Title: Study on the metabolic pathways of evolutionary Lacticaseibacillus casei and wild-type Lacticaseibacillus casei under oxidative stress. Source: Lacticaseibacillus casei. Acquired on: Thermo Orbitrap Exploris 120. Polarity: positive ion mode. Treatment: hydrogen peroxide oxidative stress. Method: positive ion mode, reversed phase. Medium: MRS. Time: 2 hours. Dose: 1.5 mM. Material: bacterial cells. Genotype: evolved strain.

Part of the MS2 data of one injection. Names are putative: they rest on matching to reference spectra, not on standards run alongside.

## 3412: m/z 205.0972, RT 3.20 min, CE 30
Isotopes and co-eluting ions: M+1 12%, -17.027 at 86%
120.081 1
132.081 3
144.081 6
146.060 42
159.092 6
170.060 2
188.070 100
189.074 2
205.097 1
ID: [M+H]+, C11H12N2O2, [nH]1cc(CC(N)C(=O)O)c2ccccc12, Tryptophan [level 2] The isomer O=C(O)CNCc1c[nH]c2ccccc12 fits about as well. Belongs to Organoheterocyclic compounds > Indoles and derivatives.
Assigned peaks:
  m/z 132.081 C9H10N+ (C2H3NO2 lost)
  m/z 144.081 C10H10N+ (CH3NO2 lost)
  m/z 146.060 C9H8NO+ (C2H5NO lost)
  m/z 159.092 C10H11N2+ (CH2O2 lost)
  m/z 170.060 C11H8NO+ (H2O + NH3 lost)
  m/z 188.070 C11H10NO2+ (NH3 lost)
  m/z 205.097 C11H13N2O2+ (precursor)

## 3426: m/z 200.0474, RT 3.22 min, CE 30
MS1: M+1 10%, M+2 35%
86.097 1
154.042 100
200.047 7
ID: The ion is C9H11ClNO2+. Confidence 0.99.
Assigned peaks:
  m/z 154.042 C8H9ClN+ (CH2O2 lost)
  m/z 200.047 C9H11ClNO2+ (precursor)
Chance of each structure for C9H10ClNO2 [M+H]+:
  Fenclonine, NC(Cc1ccc(Cl)cc1)C(=O)O 14%
  2-Chloro-phenylalanine, NC(Cc1ccccc1Cl)C(=O)O 5%
  other 81%

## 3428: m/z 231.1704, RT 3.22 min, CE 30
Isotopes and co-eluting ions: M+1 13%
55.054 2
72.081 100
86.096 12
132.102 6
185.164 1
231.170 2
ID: Ion C11H23N2O3+, likely [M+H]+ of C11H22N2O3; structure open. Likely class: Carboxylic acids and derivatives. Confidence 1.00.
Assigned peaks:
  m/z 72.081 C4H10N+ (C7H13NO3 lost)
  m/z 86.096 C5H12N+ (C6H11NO3 lost)
  m/z 132.102 C6H14NO2+ (C5H9NO lost)
  m/z 231.170 C11H23N2O3+ (precursor)
Chance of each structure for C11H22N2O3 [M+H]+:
  Valylleucine, CC(C)CC(NC(=O)C(N)C(C)C)C(=O)O 8%
  ValylIsoleucine, CCC(C)C(NC(=O)C(N)C(C)C)C(=O)O 5%
  other 87%
